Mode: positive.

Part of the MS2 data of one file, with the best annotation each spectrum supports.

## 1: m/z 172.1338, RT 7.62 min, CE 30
High [>30%]: 109.1019 [C8H13+], 67.0552 [C5H7+]. Mid [5-30%]: 155.1071 [C9H15O2+], 137.0966 [C9H13O+], 119.0862 [C9H11+], 95.0863 [C7H11+]. Low [<5%]: 172.1337 [C9H18NO2+ precursor], 111.0812, 83.0864 [C6H11+], 59.0502 [C3H7O+].
Annotation: The ion is C9H18NO2+.

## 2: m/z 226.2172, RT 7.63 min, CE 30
High [>30%]: 226.2170 [C14H28NO+ precursor], 209.1904 [C14H25O+], 191.1798 [C14H23+], 135.1172, 111.1174 [C8H15+], 97.1019 [C7H13+], 95.0863 [C7H11+], 90.9774, 83.0864 [C6H11+], 69.0708 [C5H9+].
Annotation: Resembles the [M+H]+ spectrum of FA 18:1 amide (m/z 282.2791); the precursor differs by -C4H8. Likely C14H27NO, observed as [M+H]+. Suggests C4H8 fewer (shorter chain).

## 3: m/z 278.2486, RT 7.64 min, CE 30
High [>30%]: 261.2219 [C18H29O+], 243.2115 [C18H27+], 177.1643 [C13H21+], 135.1173 [C10H15+], 121.1019 [C9H13+], 109.1020 [C8H13+], 95.0863 [C7H11+], 93.0706 [C7H9+], 81.0707 [C6H9+], 67.0552 [C5H7+].
Annotation: The ion is C18H32NO+.

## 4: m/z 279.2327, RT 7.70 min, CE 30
High [>30%]: 153.1278 [C10H17O+], 141.1278 [C9H17O+], 135.1173 [C10H15+], 109.1018 [C8H13+], 95.0863 [C7H11+], 81.0707 [C6H9+], 71.0865 [C5H11+], 69.0708 [C5H9+], 67.0552 [C5H7+], 57.0709 [C4H9+].
Annotation: The ion is C18H31O2+. Class: Fatty Acyls.

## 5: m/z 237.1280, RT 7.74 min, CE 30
High [>30%]: 219.1173 [C17H15+], 91.0550 [C7H7+]. Mid [5-30%]: 204.0937 [C16H12+•], 191.0861 [C15H11+], 178.0777, 107.0497 [C7H7O+], 105.0705 [C8H9+]. Low [<5%]: 198.9800, 133.0654 [C9H9O+], 131.0861 [C10H11+].
Annotation: The ion is C17H17O+.

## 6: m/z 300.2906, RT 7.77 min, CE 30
High [>30%]: 282.2797 [C18H36NO+], 265.2536 [C18H33O+], 149.1325 [C11H17+], 135.1168 [C10H15+], 133.0865, 109.1016 [C8H13+], 97.1021 [C7H13+], 95.0858 [C7H11+], 89.0601, 83.0863 [C6H11+].
Annotation: The ion is C18H38NO2+. Class: Fatty Acyls.

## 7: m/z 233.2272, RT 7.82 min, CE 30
High [>30%]: 233.2269 [C17H29+ precursor], 135.1173 [C10H15+], 121.1018 [C9H13+], 95.0864 [C7H11+], 93.0708 [C7H9+], 81.0707 [C6H9+], 67.0552 [C5H7+]. Mid [5-30%]: 149.1330 [C11H17+], 109.1021 [C8H13+], 107.0863 [C8H11+].
Annotation: The ion is C17H29+.

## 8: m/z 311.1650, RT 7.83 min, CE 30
High [>30%]: 283.1698 [C19H23O2+], 265.1592 [C19H21O+]. Mid [5-30%]: 311.1646 [C20H23O3+ precursor], 267.1749 [C19H23O+], 225.1277 [C16H17O+], 223.1121 [C16H15O+], 222.1044, 161.0954, 135.0443 [C8H7O2+], 96.8641.
Annotation: The ion is C20H23O3+.

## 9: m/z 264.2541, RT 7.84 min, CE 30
High [>30%]: 107.0710 [C4H11O3+], 89.0603, 71.0864 [C5H11+]. Mid [5-30%]: 212.0601, 164.8891, 96.8661, 85.1018 [C6H13+], 83.9008, 57.0707 [C4H9+].
Annotation: Ion C14H34NO3+, likely [M+NH4]+ of C14H30O3; structure open. Class: Organooxygen compounds.
Possible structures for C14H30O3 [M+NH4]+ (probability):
13% 2-(2-decoxyethoxy)ethanol, CCCCCCCCCCOCCOCCO
10% 2-[2-(7-methylnonoxy)ethoxy]ethanol, CCC(C)CCCCCCOCCOCCO
5% 2-[2-(8-methylnonoxy)ethoxy]ethanol, CC(C)CCCCCCCOCCOCCO
3% 2-[2-(3-methylnonoxy)ethoxy]ethanol, CCCCCCC(C)CCOCCOCCO
3% CC(C)CCCC(C)CCOCCOCCO (in silico)
66% something else

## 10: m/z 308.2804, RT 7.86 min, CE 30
High [>30%]: 151.0968 [C6H15O4+], 89.0605, 85.1020 [C6H13+]. Mid [5-30%]: 133.0864, 107.0711 [C4H11O3+], 96.8641, 90.9774, 71.0865 [C5H11+], 61.0787, 57.0709 [C4H9+].
Annotation: Ion C16H38NO4+, likely [M+NH4]+ of C16H34O4; structure open. Class: Organooxygen compounds.
Possible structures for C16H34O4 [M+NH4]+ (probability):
49% 2-[2-(2-decoxyethoxy)ethoxy]ethanol, CCCCCCCCCCOCCOCCOCCO
14% 2-[2-[2-(8-methylnonoxy)ethoxy]ethoxy]ethanol, CC(C)CCCCCCCOCCOCCOCCO
6% 2-[2-[2-(3-methylnonoxy)ethoxy]ethoxy]ethanol, CCCCCCC(C)CCOCCOCCOCCO
4% 2-[2-[2-(7-methylnonoxy)ethoxy]ethoxy]ethanol, CCC(C)CCCCCCOCCOCCOCCO
27% something else

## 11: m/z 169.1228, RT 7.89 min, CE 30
High [>30%]: 169.1228 [C10H17O2+ precursor]. Mid [5-30%]: 127.0760 [C7H11O2+], 113.0604 [C6H9O2+], 99.0448 [C5H7O2+], 81.0706 [C6H9+], 71.0137 [C3H3O2+], 68.9982 [C3HO2+], 57.0709 [C4H9+], 55.0553 [C4H7+]. Low [<5%]: 109.0653 [C7H9O+].
Annotation: Ion C10H17O2+, likely [M+H]+ of C10H16O2; structure open.

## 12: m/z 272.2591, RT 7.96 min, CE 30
High [>30%]: 62.0610 [C2H8NO+]. Mid [5-30%]: 272.2594 [C16H34NO2+ precursor], 255.2324 [C16H31O2+], 254.2479, 231.1252, 230.1400, 212.2335, 90.9774, 90.0433, 57.0709 [C4H9+].
Annotation: N-acylethanolamine; NAE 14:0; C16H33NO2; [M+H]+.

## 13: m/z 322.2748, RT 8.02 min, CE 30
High [>30%]: 62.0610 [C2H8NO+]. Mid [5-30%]: 304.2635, 121.1017 [C9H13+], 109.1017 [C8H13+], 96.8645, 95.0862 [C7H11+], 81.0706 [C6H9+], 67.0552 [C5H7+], 60.0101. Low [<5%]: 107.0860 [C8H11+].
Annotation: [M+H]+ of NAE 18:3, C20H35NO2 (rule-based lipid annotation).

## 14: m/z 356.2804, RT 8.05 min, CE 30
High [>30%]: 227.1282 [C12H19O4+], 165.0914 [C10H13O2+], 133.0862, 121.0654 [C8H9O+], 89.0605, 57.0709 [C4H9+]. Mid [5-30%]: 139.0757 [C8H11O2+], 96.8653, 90.9772, 60.0091 [CH2NO2+].
Annotation: The ion is C20H38NO4+.

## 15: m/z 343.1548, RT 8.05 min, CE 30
High [>30%]: 163.0756 [C10H11O2+], 105.0341 [C7H5O+]. Low [<5%]: 284.8345, 240.2324, 126.1430, 103.0623, 96.8648, 96.8613, 64.9785, 59.9654.
Annotation: The ion is C20H23O5+. This ion alone may not settle the call.

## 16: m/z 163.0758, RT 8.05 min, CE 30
High [>30%]: 163.0756 [C10H11O2+ precursor], 105.0341 [C7H5O+]. Low [<5%]: 139.9476, 133.0657, 121.1015, 96.8633, 91.0548, 84.0300, 61.0317, 60.0131.
Annotation: Ion C10H11O2+, likely [M+H]+ of C10H10O2; structure open.
Possible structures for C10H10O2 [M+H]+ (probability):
15% Allyl benzoate, C=CCOC(=O)c1ccccc1
15% Benzoylacetone, CC(=O)CC(=O)c1ccccc1
14% 3-methyl-2,4-benzodioxepine, CC1OC=c2ccccc2=CO1
56% something else

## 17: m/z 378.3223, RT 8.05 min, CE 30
High [>30%]: 73.0657 [C4H9O+]. Mid [5-30%]: 55.0553 [C4H7+]. Low [<5%]: 320.2571, 145.1226 [C8H17O2+], 143.0709, 96.8651, 80.9487, 60.8937, 59.9364.
Annotation: The ion is C20H44NO5+.
Possible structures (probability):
49% 1,6,11,16,21-pentaoxacyclopentacosane, C1CCOCCCCOCCCCOCCCCOCCCCOC1 as [M+NH4]+
6% 4-[4-[4-[4-(4-aminobutoxy)butoxy]butoxy]butoxy]butan-1-ol, NCCCCOCCCCOCCCCOCCCCOCCCCO as [M+H]+
45% something else

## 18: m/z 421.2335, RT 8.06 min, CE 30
High [>30%]: 421.2335 [C18H39NaO7P+ precursor], 321.1443 [C12H27NaO6P+], 221.0553 [C6H15NaO5P+], 146.9821 [C2H5NaO4P+]. Mid [5-30%]: 203.0449 [C6H13NaO4P+], 59.9769, 59.9718. Low [<5%]: 194.1155, 96.8641, 59.9440.
Annotation: Ion C18H39NaO7P+, likely [M+Na]+ of C18H39O7P; structure open. Class: Organic phosphoric acids and derivatives.
Possible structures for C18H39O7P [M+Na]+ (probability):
17% Tri(butoxyethyl)phosphate, CCCCOCCOP(=O)(OCCOCCCC)OCCOCCCC
83% something else

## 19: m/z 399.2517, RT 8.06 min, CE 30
High [>30%]: 199.0734 [C6H16O5P+], 101.0968 [C6H13O+], 83.0864 [C6H11+], 57.0709 [C4H9+], 55.0553 [C4H7+]. Mid [5-30%]: 143.0107 [C2H8O5P+], 125.0003 [C2H6O4P+], 98.9849 [H4O4P+], 59.9366, 59.0501 [C3H7O+].
Annotation: Neutral formula C18H39O7P ([M+H]+); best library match Tri(butoxyethyl)phosphate, SMILES C(COCCCC)OP(=O)(OCCOCCCC)OCCOCCCC. Class: Organic acids and derivatives / Organic phosphoric acids and derivatives.

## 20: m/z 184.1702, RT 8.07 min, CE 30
High [>30%]: 184.1702 [C11H22NO+ precursor], 167.1434 [C11H19O+], 149.1329 [C11H17+], 114.0918 [C6H12NO+], 83.0864 [C6H11+], 69.0709 [C5H9+]. Mid [5-30%]: 107.0863 [C8H11+], 100.0761 [C5H10NO+], 97.0656 [C6H9O+], 95.0864 [C7H11+].
Annotation: The ion is C11H22NO+.
Possible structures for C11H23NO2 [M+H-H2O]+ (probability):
23% 3-hydroxyundecanamide, CCCCCCCCC(O)CC(N)=O
77% something else

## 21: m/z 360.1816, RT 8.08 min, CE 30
High [>30%]: 163.0756 [C10H11O2+], 105.0340 [C7H5O+]. Mid [5-30%]: 91.0548 [C7H7+]. Low [<5%]: 295.1627, 292.1226, 290.8921, 268.2987, 133.0642, 76.0587, 64.9060.
Annotation: The ion is C20H26NO5+.

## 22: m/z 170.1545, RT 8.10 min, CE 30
High [>30%]: 170.1543 [C10H20NO+ precursor], 153.1278 [C10H17O+], 135.1173 [C10H15+], 69.0708 [C5H9+]. Mid [5-30%]: 114.0919 [C6H12NO+], 111.1171 [C8H15+], 107.0864 [C8H11+], 100.0764 [C5H10NO+], 97.0656 [C6H9O+], 93.0706 [C7H9+].
Annotation: The ion is C10H20NO+.

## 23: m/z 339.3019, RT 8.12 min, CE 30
High [>30%]: 339.3015 [C20H39N2O2+ precursor]. Mid [5-30%]: 297.2910 [C18H37N2O+], 280.2641 [C18H34NO+], 263.2377 [C18H31O+], 245.2267 [C18H29+], 109.1018 [C8H13+], 97.1019 [C7H13+], 95.0863 [C7H11+], 83.0864 [C6H11+], 81.0708 [C6H9+].
Annotation: The ion is C20H39N2O2+.

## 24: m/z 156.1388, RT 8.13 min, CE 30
High [>30%]: 156.1388 [C9H18NO+ precursor], 139.1121 [C9H15O+], 121.1017 [C9H13+], 100.0765 [C5H10NO+], 97.1019 [C7H13+], 81.0707 [C6H9+], 69.0708 [C5H9+]. Mid [5-30%]: 111.1176 [C8H15+], 97.0655 [C6H9O+], 86.0609 [C4H8NO+].
Annotation: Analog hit: Allyl hexanoate | C=CCOC(=O)CCCCC | [M+H]+ | delta -0.9840 | +HN -O. Likely C9H17NO, observed as [M+H]+. Reads as O replaced by NH (such as acid to amide). The link is tentative.

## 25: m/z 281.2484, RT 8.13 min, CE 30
High [>30%]: 246.2304, 109.1018 [C8H13+], 97.1019 [C7H13+], 95.0863 [C7H11+], 83.0864 [C6H11+], 81.0707 [C6H9+], 71.0864 [C5H11+], 69.0708 [C5H9+], 67.0552 [C5H7+], 57.0709 [C4H9+].
Annotation: The ion is C18H33O2+.

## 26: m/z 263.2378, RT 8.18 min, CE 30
High [>30%]: 263.2375 [C18H31O+ precursor], 245.2270 [C18H29+], 123.1174 [C9H15+], 109.1019 [C8H13+], 95.0863 [C7H11+], 81.0708 [C6H9+], 67.0552 [C5H7+]. Mid [5-30%]: 147.1171 [C11H15+], 133.1016 [C10H13+], 121.1018 [C9H13+].
Annotation: The ion is C18H31O+. Class: Fatty Acyls. Possibly an in-source product of 23.

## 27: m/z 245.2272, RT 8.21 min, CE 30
High [>30%]: 245.2271 [C18H29+ precursor], 147.1173 [C11H15+], 133.1016 [C10H13+]. Mid [5-30%]: 175.1487 [C13H19+], 163.1485 [C12H19+], 161.1330 [C12H17+], 121.1016 [C9H13+], 119.0862 [C9H11+], 105.0706 [C8H9+], 95.0863 [C7H11+].
Annotation: The ion is C18H29+. Possibly an in-source product of 26.

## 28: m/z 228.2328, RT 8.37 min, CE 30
High [>30%]: 228.2328 [C14H30NO+ precursor]. Mid [5-30%]: 88.0766 [C4H10NO+]. Low [<5%]: 116.1077 [C6H14NO+], 102.0920 [C5H12NO+], 100.0765 [C5H10NO+], 85.1021 [C6H13+], 83.0864 [C6H11+], 74.0610 [C3H8NO+], 71.0864 [C5H11+], 57.0709 [C4H9+].
Annotation: Tetradecanamide, CCCCCCCCCCCCCC(N)=O or a close isomer (C14H29NO, [M+H]+). Class: Fatty Acyls.
Possible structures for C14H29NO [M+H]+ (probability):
93% Tetradecanamide, CCCCCCCCCCCCCC(N)=O
7% something else

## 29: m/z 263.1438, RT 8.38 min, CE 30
High [>30%]: 219.1174 [C17H15+], 217.1016 [C17H13+], 129.0703 [C10H9+], 117.0705 [C9H9+], 91.0550 [C7H7+]. Mid [5-30%]: 263.1432 [C19H19O+ precursor], 245.1330 [C19H17+], 167.0860 [C13H11+], 141.0702 [C11H9+], 105.0705 [C8H9+].
Annotation: The ion is C19H19O+.

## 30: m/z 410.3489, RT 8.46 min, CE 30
High [>30%]: 89.0605, 85.1020 [C6H13+], 71.0865 [C5H11+], 57.0709 [C4H9+]. Mid [5-30%]: 195.1231 [C8H19O5+], 177.1124, 133.0862, 103.0762 [C5H11O2+], 99.1175 [C7H15+], 59.0502 [C3H7O+].
Annotation: Ion C21H48NO6+, likely [M+NH4]+ of C21H44O6; structure open.
Possible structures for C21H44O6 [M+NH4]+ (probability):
9% CCCCCCCCCCOCC(C)OCCOCCOCCOCCO (in silico)
5% CCCCCCCCCCOCCCOCCOCCOCCOCCO (in silico)
86% something else

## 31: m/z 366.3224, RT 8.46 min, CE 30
High [>30%]: 89.0605, 85.1020 [C6H13+], 71.0865 [C5H11+], 57.0709 [C4H9+]. Mid [5-30%]: 195.1232 [C8H19O5+], 133.0864, 99.1175 [C7H15+], 96.8657, 59.9902, 59.0501 [C3H7O+].
Annotation: Ion C19H44NO5+, likely [M+NH4]+ of C19H40O5; structure open. Class: Organooxygen compounds.
Possible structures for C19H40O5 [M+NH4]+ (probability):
11% 2-[2-[2-(2-undecoxyethoxy)ethoxy]ethoxy]ethanol, CCCCCCCCCCCOCCOCCOCCOCCO
6% CCCCCCCCCCOCC(C)OCCOCCOCCO (in silico)
5% 2-[2-[2-[2-(3-methyldecoxy)ethoxy]ethoxy]ethoxy]ethanol, CCCCCCCC(C)CCOCCOCCOCCOCCO
4% 2-[2-[2-[2-(4-methyldecoxy)ethoxy]ethoxy]ethoxy]ethanol, CCCCCCC(C)CCCOCCOCCOCCOCCO
74% something else

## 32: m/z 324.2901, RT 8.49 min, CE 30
High [>30%]: 307.2639 [C20H35O2+], 141.1277 [C9H17O+], 123.1174 [C9H15+], 109.1019 [C8H13+], 95.0864 [C7H11+], 83.0867 [C6H11+], 81.0707 [C6H9+], 71.0865 [C5H11+], 69.0710 [C5H9+], 67.0552 [C5H7+].
Annotation: The ion is C20H38NO2+.

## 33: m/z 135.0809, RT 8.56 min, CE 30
High [>30%]: 135.0810 [C9H11O+ precursor], 79.0551 [C6H7+], 55.0189 [C3H3O+]. Mid [5-30%]: 117.0704 [C9H9+], 107.0864 [C8H11+], 107.0499 [C7H7O+], 96.8670, 93.0706 [C7H9+], 91.0547 [C7H7+], 59.9925.
Annotation: The ion is C9H11O+.

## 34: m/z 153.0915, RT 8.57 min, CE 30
High [>30%]: 153.0914 [C9H13O2+ precursor], 135.0808 [C9H11O+], 125.0966 [C8H13O+], 111.0811 [C7H11O+], 109.0654 [C7H9O+], 107.0862 [C8H11+], 93.0706 [C7H9+], 79.0551 [C6H7+]. Mid [5-30%]: 117.0704 [C9H9+], 81.0707 [C6H9+].
Annotation: The ion is C9H13O2+.

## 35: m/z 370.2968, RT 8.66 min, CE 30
High [>30%]: 227.1280, 200.8637, 165.0912 [C10H13O2+], 133.0861, 121.0652 [C8H9O+], 89.0604, 85.1020 [C6H13+], 71.0865 [C5H11+], 57.0710 [C4H9+]. Mid [5-30%]: 165.1038.
Annotation: Ion C21H40NO4+, likely [M+NH4]+ of C21H36O4; structure open.
Possible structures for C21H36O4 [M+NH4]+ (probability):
30% CCCCCCC(C)(C)c1ccc(OCCOCCOCCO)cc1
70% something else

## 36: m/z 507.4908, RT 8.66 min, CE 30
High [>30%]: 254.2485 [C16H32NO+], 237.2226 [C16H29O+], 219.2113 [C16H27+], 135.1170 [C10H15+], 97.1019 [C7H13+], 89.0607, 83.0865 [C6H11+], 71.0866 [C5H11+], 69.0709 [C5H9+], 57.0710 [C4H9+].
Annotation: The ion is C32H63N2O2+.

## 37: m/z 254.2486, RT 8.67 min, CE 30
High [>30%]: 254.2484 [C16H32NO+ precursor], 219.2112 [C16H27+], 149.1329, 135.1172 [C10H15+], 121.1018 [C9H13+], 97.1019 [C7H13+], 83.0864 [C6H11+], 81.0707 [C6H9+], 69.0708 [C5H9+], 57.0709 [C4H9+].
Annotation: The ion is C16H32NO+. Class: Fatty Acyls.

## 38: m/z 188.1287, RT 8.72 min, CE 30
High [>30%]: 125.0967 [C8H13O+], 97.1019 [C7H13+]. Mid [5-30%]: 171.1022 [C9H15O3+], 143.1071 [C8H15O2+], 142.1230 [C8H16NO+], 107.0862 [C8H11+], 83.0863 [C6H11+], 69.0711 [C5H9+], 67.0553 [C5H7+], 55.0552 [C4H7+].
Annotation: Ion C9H18NO3+, likely [M+H]+ of C9H17NO3; structure open. Class: Fatty Acyls.
